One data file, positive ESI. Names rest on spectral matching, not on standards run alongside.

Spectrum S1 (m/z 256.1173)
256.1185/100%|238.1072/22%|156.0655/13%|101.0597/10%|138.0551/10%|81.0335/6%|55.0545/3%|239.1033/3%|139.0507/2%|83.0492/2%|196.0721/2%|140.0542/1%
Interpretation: Composition C12H18NO5+; not identified further. Eluted at 4.1 min.
Peak assignments: 55.0545: C4H7+; 81.0335: C5H5O+ (loss of C7H13NO4); 83.0492: C5H7O+ (loss of C7H11NO4); 101.0597: C5H9O2+ (loss of C7H9NO3); 138.0551: C7H8NO2+ (loss of C5H10O3); 156.0655: C7H10NO3+ (loss of C5H8O2); 238.1072: C12H16NO4+ (loss of H2O); 256.1185: precursor

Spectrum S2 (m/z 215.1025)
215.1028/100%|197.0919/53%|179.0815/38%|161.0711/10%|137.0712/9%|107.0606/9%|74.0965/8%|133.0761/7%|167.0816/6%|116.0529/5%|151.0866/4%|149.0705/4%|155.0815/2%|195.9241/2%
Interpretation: Ion C9H15N2O4+, likely [M+H]+ of C9H14N2O4; structure open. Class: Diazines. Eluted at 4.9 min.
Peak assignments: 74.0965: C4H12N+ (loss of C5H3NO4); 107.0606: C6H7N2+ (loss of C3H8O4); 133.0761: C8H9N2+ (loss of CH6O4); 137.0712: C7H9N2O+ (loss of C2H6O3); 149.0705: C8H9N2O+ (loss of CH6O3); 151.0866: C8H11N2O+ (loss of CH2O2 + H2O); 155.0815: C7H11N2O2+ (loss of C2H4O2); 161.0711: C9H9N2O+ (loss of 3 H2O); 167.0816: C8H11N2O2+ (loss of CH4O2); 179.0815: C9H11N2O2+ (loss of 2 H2O); 197.0919: C9H13N2O3+ (loss of H2O); 215.1028: precursor
Possible structures for C9H14N2O4 [M+H]+ (probability): 1-(5-methylpyrazin-2-yl)butane-1,2,3,4-tetrol, Cc1cnc(C(O)C(O)C(O)CO)cn1 8%; 1-(6-methylpyrazin-2-yl)butane-1,2,3,4-tetrol, Cc1cncc(C(O)C(O)C(O)CO)n1 7%; OCc1nccnc1CC(O)C(O)CO (in silico) 4%; something else 81%

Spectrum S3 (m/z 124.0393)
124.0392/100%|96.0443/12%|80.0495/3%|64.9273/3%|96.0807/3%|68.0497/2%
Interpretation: Ion C6H6NO2+, likely [M+H]+ of C6H5NO2; structure open. Eluted at 4.0 min.
Peak assignments: 68.0497: C4H6N+ (loss of C2O2); 80.0495: C5H6N+ (loss of CO2); 96.0443: C5H6NO+ (loss of CO); 124.0392: precursor
Possible structures for C6H5NO2 [M+H]+ (probability): nicotinic acid, O=C(O)c1cccnc1 37%; Isonicotinic acid, O=C(O)c1ccncc1 5%; something else 58%

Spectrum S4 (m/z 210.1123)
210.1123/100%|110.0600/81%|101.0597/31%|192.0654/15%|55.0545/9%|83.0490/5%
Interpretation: Composition C11H16NO3+; not identified further. Eluted at 4.0 min.
Peak assignments: 55.0545: C4H7+ (loss of C7H9NO3); 83.0490: C5H7O+ (loss of C6H9NO2); 101.0597: C5H9O2+ (loss of C6H7NO); 110.0600: C6H8NO+ (loss of C5H8O2); 210.1123: precursor

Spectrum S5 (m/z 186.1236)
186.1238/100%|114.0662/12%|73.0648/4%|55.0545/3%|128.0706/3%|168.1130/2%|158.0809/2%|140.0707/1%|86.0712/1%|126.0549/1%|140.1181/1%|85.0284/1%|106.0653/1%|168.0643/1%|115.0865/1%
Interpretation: Composition C8H16N3O2+; not identified further. Eluted at 4.5 min.
Peak assignments: 55.0545: C4H7+ (loss of C4H9N3O2); 73.0648: C4H9O+ (loss of C4H7N3O); 85.0284: C4H5O2+ (loss of C4H11N3); 86.0712: C3H8N3+ (loss of C5H8O2); 106.0653: C7H8N+ (loss of CH8N2O2); 114.0662: C4H8N3O+ (loss of C4H8O); 115.0865: C5H11N2O+ (loss of C3H5NO); 126.0549: C6H8NO2+ (loss of C2H8N2); 128.0706: C6H10NO2+ (loss of C2H6N2); 140.0707: C7H10NO2+ (loss of CH6N2); 140.1181: C7H14N3+ (loss of CH2O2); 168.1130: C8H14N3O+ (loss of H2O); 186.1238: precursor

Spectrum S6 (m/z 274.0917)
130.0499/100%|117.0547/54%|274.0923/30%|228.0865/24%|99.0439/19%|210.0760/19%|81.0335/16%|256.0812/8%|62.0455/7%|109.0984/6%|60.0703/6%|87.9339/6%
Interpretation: Composition C11H16NO7+; not identified further. Class: Carboxylic acids and derivatives. Eluted at 3.7 min.
Peak assignments: 81.0335: C5H5O+ (loss of C6H11NO6); 99.0439: C5H7O2+ (loss of C6H9NO5); 117.0547: C5H9O3+ (loss of C6H7NO4); 130.0499: C5H8NO3+ (loss of C6H8O4); 210.0760: C10H12NO4+ (loss of CH2O2 + H2O); 228.0865: C10H14NO5+ (loss of CH2O2); 256.0812: C11H14NO6+ (loss of H2O); 274.0923: precursor

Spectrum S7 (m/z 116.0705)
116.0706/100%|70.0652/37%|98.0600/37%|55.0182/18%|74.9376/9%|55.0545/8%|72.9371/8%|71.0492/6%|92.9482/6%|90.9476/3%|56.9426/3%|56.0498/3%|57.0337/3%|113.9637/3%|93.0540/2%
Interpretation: Composition C5H10NO2+; not identified further. Possibly formed in the source. Eluted at 3.6 min.
Peak assignments: 55.0182: C3H3O+ (loss of C2H7NO); 55.0545: C4H7+ (loss of CH3NO2); 56.0498: C3H6N+ (loss of C2H4O2); 57.0337: C3H5O+ (loss of C2H5NO); 70.0652: C4H8N+ (loss of CH2O2); 71.0492: C4H7O+ (loss of CH3NO); 98.0600: C5H8NO+ (loss of H2O); 116.0706: precursor

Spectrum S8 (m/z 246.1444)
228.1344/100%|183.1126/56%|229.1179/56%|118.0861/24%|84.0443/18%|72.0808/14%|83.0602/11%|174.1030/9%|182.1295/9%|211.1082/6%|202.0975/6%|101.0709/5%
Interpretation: Ion C10H20N3O4+, likely [M+H]+ of C10H19N3O4; structure open. Class: Carboxylic acids and derivatives. Eluted at 4.2 min.
Peak assignments: 72.0808: C4H10N+ (loss of C6H10N2O4); 83.0602: C4H7N2+ (loss of C6H13NO4); 84.0443: C4H6NO+ (loss of C6H14N2O3); 101.0709: C4H9N2O+ (loss of C6H11NO3); 118.0861: C5H12NO2+ (loss of C5H8N2O2); 174.1030: C10H12N3+ (loss of H8O4); 182.1295: C9H16N3O+ (loss of CH2O2 + H2O); 183.1126: C9H15N2O2+ (loss of CH5NO2); 211.1082: C10H15N2O3+ (loss of H2O + NH3); 228.1344: C10H18N3O3+ (loss of H2O); 229.1179: C10H17N2O4+ (loss of NH3)
Possible structures for C10H19N3O4 [M+H]+ (probability): Glutaminyl-Valine, CC(C)C(NC(=O)C(N)CCC(N)=O)C(=O)O 45%; something else 55%

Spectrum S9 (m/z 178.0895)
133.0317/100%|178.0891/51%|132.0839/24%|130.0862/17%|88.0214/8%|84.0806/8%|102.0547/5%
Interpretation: Ion C7H16NO2S+, likely [M+H]+ of C7H15NO2S; structure open. Class: Carboxylic acids and derivatives. Eluted at 4.3 min.
Peak assignments: 84.0806: C5H10N+ (loss of C2H6O2S); 88.0214: C3H6NS+ (loss of C4H10O2); 102.0547: C4H8NO2+ (loss of C3H8S); 130.0862: C6H12NO2+ (loss of CH4S); 132.0839: C6H14NS+ (loss of CH2O2); 133.0317: C5H9O2S+ (loss of C2H7N); 178.0891: precursor
Possible structures for C7H15NO2S [M+H]+ (probability): 2-(dimethylamino)-4-methylsulfanylbutanoic acid, CSCCC(C(=O)O)N(C)C 35%; 2-(ethylamino)-4-methylsulfanylbutanoic acid, CCNC(CCSC)C(=O)O 6%; something else 59%

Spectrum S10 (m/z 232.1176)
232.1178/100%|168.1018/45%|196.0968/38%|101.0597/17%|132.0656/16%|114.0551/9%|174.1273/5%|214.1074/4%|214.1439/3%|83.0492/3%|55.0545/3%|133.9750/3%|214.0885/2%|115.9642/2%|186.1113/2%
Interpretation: Ion C10H18NO5+, likely [M+H]+ of C10H17NO5; structure open. Eluted at 3.5 min.
Peak assignments: 55.0545: C4H7+ (loss of C6H11NO5); 83.0492: C5H7O+ (loss of C5H11NO4); 101.0597: C5H9O2+ (loss of C5H9NO3); 114.0551: C5H8NO2+ (loss of C5H10O3); 132.0656: C5H10NO3+ (loss of C5H8O2); 168.1018: C9H14NO2+ (loss of CH2O2 + H2O); 196.0968: C10H14NO3+ (loss of 2 H2O); 214.1074: C10H16NO4+ (loss of H2O); 232.1178: precursor
Possible structures for C10H17NO5 [M+H]+ (probability): O=C(O)CCCCN1CC(O)CC1C(=O)O (in silico) 17%; O=C(O)CCCCN1CC(=O)C(O)C1CO 4%; something else 79%

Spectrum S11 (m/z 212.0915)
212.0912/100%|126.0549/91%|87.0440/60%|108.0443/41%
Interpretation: Composition C10H14NO4+; not identified further. Eluted at 3.9 min.
Peak assignments: 87.0440: C4H7O2+ (loss of C6H7NO2); 108.0443: C6H6NO+ (loss of C4H8O3); 126.0549: C6H8NO2+ (loss of C4H6O2); 212.0912: precursor
Possible structures for C10H13NO4 [M+H]+ (probability): 4-[2-formyl-5-(hydroxymethyl)pyrrol-1-yl]butanoic acid, O=Cc1ccc(CO)n1CCCC(=O)O 16%; 4-[5-hydroxy-2-(hydroxymethyl)pyridin-1-ium-1-yl]butanoate, O=C([O-])CCC[n+]1cc(O)ccc1CO 8%; 4-(3-hydroxy-2-methyl-4-oxo-1-pyridinyl)butanoic acid, Cc1c(O)c(=O)ccn1CCCC(=O)O 3%; something else 73%

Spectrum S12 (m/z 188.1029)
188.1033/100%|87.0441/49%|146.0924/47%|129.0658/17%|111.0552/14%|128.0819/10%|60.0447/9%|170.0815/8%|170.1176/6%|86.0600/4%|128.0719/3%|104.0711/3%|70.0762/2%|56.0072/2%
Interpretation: Ion C7H14N3O3+, likely [M+H]+ of C7H13N3O3; structure open. Eluted at 5.2 min.
Peak assignments: 60.0447: C2H6NO+ (loss of C5H8N2O2); 86.0600: C4H8NO+ (loss of C3H6N2O2); 87.0441: C4H7O2+ (loss of C3H7N3O); 104.0711: C4H10NO2+ (loss of C3H4N2O); 111.0552: C5H7N2O+ (loss of C2H7NO2); 128.0819: C5H10N3O+ (loss of C2H4O2); 129.0658: C5H9N2O2+ (loss of C2H5NO); 146.0924: C5H12N3O2+ (loss of C2H2O); 188.1033: precursor
Possible structures for C7H13N3O3 [M+H]+ (probability): CC(=O)NC(=N)NCCCC(=O)O (in silico) 7%; CC(=O)OC(=O)CCCN=C(N)N (in silico) 4%; something else 89%

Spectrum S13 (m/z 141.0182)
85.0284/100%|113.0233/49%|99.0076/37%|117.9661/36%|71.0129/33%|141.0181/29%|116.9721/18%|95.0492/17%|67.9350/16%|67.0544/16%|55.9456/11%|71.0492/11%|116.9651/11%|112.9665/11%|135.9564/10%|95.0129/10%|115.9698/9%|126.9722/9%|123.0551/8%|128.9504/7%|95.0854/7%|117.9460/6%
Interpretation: Composition C6H5O4+; not identified further. Eluted at 4.0 min.
Peak assignments: 71.0129: C3H3O2+ (loss of C3H2O2); 85.0284: C4H5O2+ (loss of C2O2); 95.0129: C5H3O2+ (loss of CH2O2); 99.0076: C4H3O3+ (loss of C2H2O); 113.0233: C5H5O3+ (loss of CO); 141.0181: precursor

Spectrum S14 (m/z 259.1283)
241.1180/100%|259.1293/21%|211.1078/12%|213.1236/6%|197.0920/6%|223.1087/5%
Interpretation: Ion C11H19N2O5+, likely [M+H]+ of C11H18N2O5; structure open. Eluted at 5.2 min.
Peak assignments: 197.0920: C9H13N2O3+ (loss of C2H6O2); 211.1078: C10H15N2O3+ (loss of CH4O2); 213.1236: C10H17N2O3+ (loss of CH2O2); 241.1180: C11H17N2O4+ (loss of H2O); 259.1293: precursor

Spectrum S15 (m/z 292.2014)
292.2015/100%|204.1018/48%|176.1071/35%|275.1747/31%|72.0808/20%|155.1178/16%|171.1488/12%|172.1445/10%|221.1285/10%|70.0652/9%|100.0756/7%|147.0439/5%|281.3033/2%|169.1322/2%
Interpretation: Ion C16H26N3O2+, likely [M+H]+ of C16H25N3O2; structure open. Eluted at 4.8 min.
Peak assignments: 70.0652: C4H8N+; 72.0808: C4H10N+; 100.0756: C5H10NO+ (loss of C11H16N2O); 147.0439: C9H7O2+ (loss of C7H19N3); 155.1178: C8H15N2O+ (loss of C8H11NO); 171.1488: C9H19N2O+ (loss of C7H7NO); 172.1445: C8H18N3O+ (loss of C8H8O); 176.1071: C11H14NO+ (loss of C5H12N2O); 204.1018: C12H14NO2+ (loss of C4H12N2); 221.1285: C12H17N2O2+ (loss of C4H9N); 275.1747: C16H23N2O2+ (loss of NH3); 292.2015: precursor
Possible structures for C16H25N3O2 [M+H]+ (probability): OC1=NCCCNCCCCNC(c2ccc(O)cc2)C1 (in silico) 19%; something else 81%

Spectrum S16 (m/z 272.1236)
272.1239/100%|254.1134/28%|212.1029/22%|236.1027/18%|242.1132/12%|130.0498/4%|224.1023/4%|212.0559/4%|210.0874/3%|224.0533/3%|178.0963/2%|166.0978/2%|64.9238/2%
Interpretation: Ion C11H18N3O5+, likely [M+H]+ of C11H17N3O5; structure open. Eluted at 5.0 min.
Peak assignments: 130.0498: C5H8NO3+ (loss of C6H10N2O2); 166.0978: C8H12N3O+ (loss of C3H6O4); 210.0874: C9H12N3O3+ (loss of C2H6O2); 212.0559: C9H10NO5+ (loss of C2H8N2); 212.1029: C9H14N3O3+ (loss of C2H4O2); 224.1023: C10H14N3O3+ (loss of CH4O2); 236.1027: C11H14N3O3+ (loss of 2 H2O); 242.1132: C10H16N3O4+ (loss of CH2O); 254.1134: C11H16N3O4+ (loss of H2O); 272.1239: precursor
Possible structures for C11H17N3O5 [M+H]+ (probability): CC1CC2C(O)N=C(N)NC23C(O)C(=O)OC1C3O 14%; something else 86%

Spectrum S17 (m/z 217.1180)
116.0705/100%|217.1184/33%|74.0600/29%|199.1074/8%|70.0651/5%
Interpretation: Formula C9H16N2O4, ion [M+H]+. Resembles H-thr-pro-oh (CC(O)C(N)C(=O)N1CCCC1C(=O)O) but not peak for peak; possibly an isomer. Class: Carboxylic acids and derivatives. Eluted at 3.7 min.
Peak assignments: 70.0651: C4H8N+ (loss of C5H9NO4); 74.0600: C3H8NO+ (loss of C6H9NO3); 116.0705: C5H10NO2+ (loss of C4H7NO2); 199.1074: C9H15N2O3+ (loss of H2O); 217.1184: precursor

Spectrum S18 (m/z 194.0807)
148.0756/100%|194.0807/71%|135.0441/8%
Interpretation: Ion C10H12NO3+, likely [M+H]+ of C10H11NO3; structure open. Eluted at 3.8 min.
Peak assignments: 135.0441: C8H7O2+ (loss of C2H5NO); 148.0756: C9H10NO+ (loss of CH2O2); 194.0807: precursor
Possible structures for C10H11NO3 [M+H]+ (probability): 7-hydroxy-1,2,3,4-tetrahydroisoquinoline-3-carboxylic acid, O=C(O)C1Cc2ccc(O)cc2CN1 19%; 6-hydroxy-1,2,3,4-tetrahydroisoquinoline-3-carboxylic acid, O=C(O)C1Cc2cc(O)ccc2CN1 7%; something else 74%

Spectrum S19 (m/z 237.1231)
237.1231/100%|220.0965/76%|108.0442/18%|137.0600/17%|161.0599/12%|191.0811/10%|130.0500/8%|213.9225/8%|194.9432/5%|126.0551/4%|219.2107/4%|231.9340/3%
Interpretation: Composition C12H17N2O3+; not identified further. Eluted at 4.4 min.
Peak assignments: 108.0442: C6H6NO+ (loss of C6H11NO2); 126.0551: C6H8NO2+ (loss of C6H9NO); 130.0500: C5H8NO3+ (loss of C7H9N); 137.0600: C8H9O2+ (loss of C4H8N2O); 161.0599: C10H9O2+ (loss of C2H8N2O); 191.0811: C10H11N2O2+ (loss of C2H6O); 220.0965: C12H14NO3+ (loss of NH3); 237.1231: precursor

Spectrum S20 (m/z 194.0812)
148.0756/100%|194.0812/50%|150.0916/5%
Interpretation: Composition C10H12NO3+; not identified further. Eluted at 5.2 min.
Peak assignments: 148.0756: C9H10NO+ (loss of CH2O2); 150.0916: C9H12NO+ (loss of CO2); 194.0812: precursor

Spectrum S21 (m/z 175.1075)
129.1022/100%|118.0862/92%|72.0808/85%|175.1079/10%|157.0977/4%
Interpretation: Neutral formula C7H14N2O3 ([M+H]+); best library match Gly-Val, SMILES CC(C)C(N=C(O)CN)C(=O)O. Ambiguous: CC(CC(N)=O)NC(C)C(=O)O fits too. Belongs to Carboxylic acids and derivatives. Eluted at 4.3 min.
Peak assignments: 72.0808: C4H10N+ (loss of C3H5NO3); 118.0862: C5H12NO2+ (loss of C2H3NO); 129.1022: C6H13N2O+ (loss of CH2O2); 157.0977: C7H13N2O2+ (loss of H2O); 175.1079: precursor

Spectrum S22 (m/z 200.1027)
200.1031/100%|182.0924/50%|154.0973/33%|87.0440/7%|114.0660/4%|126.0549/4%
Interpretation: Ion C8H14N3O3+, likely [M+H]+ of C8H13N3O3; structure open. Class: Carboxylic acids and derivatives. Eluted at 4.3 min.
Peak assignments: 87.0440: C4H7O2+ (loss of C4H7N3O); 114.0660: C4H8N3O+ (loss of C4H6O2); 126.0549: C6H8NO2+ (loss of C2H6N2O); 154.0973: C7H12N3O+ (loss of CH2O2); 182.0924: C8H12N3O2+ (loss of H2O); 200.1031: precursor
Possible structures for C8H13N3O3 [M+H]+ (probability): 4-(2-imino-3-methyl-5-oxoimidazolidin-1-yl)butanoic acid, CN1CC(=O)N(CCCC(=O)O)C1=N 20%; CN1CC(=O)NC1=NCCCC(=O)O (in silico) 3%; something else 77%

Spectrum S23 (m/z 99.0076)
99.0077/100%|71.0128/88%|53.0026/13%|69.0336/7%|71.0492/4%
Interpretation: Composition C4H3O3+; not identified further. Eluted at 4.0 min.
Peak assignments: 53.0026: C3HO+ (loss of CH2O2); 71.0128: C3H3O2+ (loss of CO); 99.0077: precursor
Possible structures (probability): Fumaric acid, O=C(O)C=CC(=O)O as [M+H-H2O]+ 22%; 3-methylideneoxetane-2,4-dione, C=C1C(=O)OC1=O as [M+H]+ 9%; something else 69%

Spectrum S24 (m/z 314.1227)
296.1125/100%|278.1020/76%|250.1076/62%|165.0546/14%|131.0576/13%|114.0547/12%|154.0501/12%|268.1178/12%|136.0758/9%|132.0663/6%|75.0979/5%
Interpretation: Ion C14H20NO7+, likely [M+H]+ of C14H19NO7; structure open. Class: Carboxylic acids and derivatives. Eluted at 5.0 min.
Peak assignments: 114.0547: C5H8NO2+; 132.0663: C5H10NO3+ (loss of C9H10O4); 136.0758: C8H10NO+ (loss of C6H10O6); 154.0501: C7H8NO3+ (loss of C7H12O4); 165.0546: C9H9O3+ (loss of C5H11NO4); 250.1076: C13H16NO4+ (loss of CH2O2 + H2O); 268.1178: C13H18NO5+ (loss of CH2O2); 278.1020: C14H16NO5+ (loss of 2 H2O); 296.1125: C14H18NO6+ (loss of H2O)
Possible structures for C14H19NO7 [M+H]+ (probability): O=C(O)C(Cc1ccc(O)cc1)NCC1(O)OCC(O)C1O (in silico) 10%; O=C(O)C(Cc1ccc(O)cc1)NCC(=O)C(O)C(O)CO (in silico) 7%; something else 83%

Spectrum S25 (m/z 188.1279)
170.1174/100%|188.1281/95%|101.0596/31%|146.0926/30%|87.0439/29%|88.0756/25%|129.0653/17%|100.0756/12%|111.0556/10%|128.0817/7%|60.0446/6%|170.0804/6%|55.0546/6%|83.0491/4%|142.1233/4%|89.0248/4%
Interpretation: Composition C9H18NO3+; not identified further. Possibly formed in the source. Eluted at 5.3 min.
Peak assignments: 55.0546: C4H7+ (loss of C5H11NO3); 60.0446: C2H6NO+ (loss of C7H12O2); 83.0491: C5H7O+ (loss of C4H11NO2); 87.0439: C4H7O2+ (loss of C5H11NO); 88.0756: C4H10NO+ (loss of C5H8O2); 100.0756: C5H10NO+ (loss of C4H8O2); 101.0596: C5H9O2+ (loss of C4H9NO); 142.1233: C8H16NO+ (loss of CH2O2); 170.1174: C9H16NO2+ (loss of H2O); 188.1281: precursor

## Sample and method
Sample origin: Homo sapiens
Sample: extract: lyophilized; method: LC-MS/MS positive, data-dependent MS2 setting IE0; treatment: vegan diet; material: stool
Project: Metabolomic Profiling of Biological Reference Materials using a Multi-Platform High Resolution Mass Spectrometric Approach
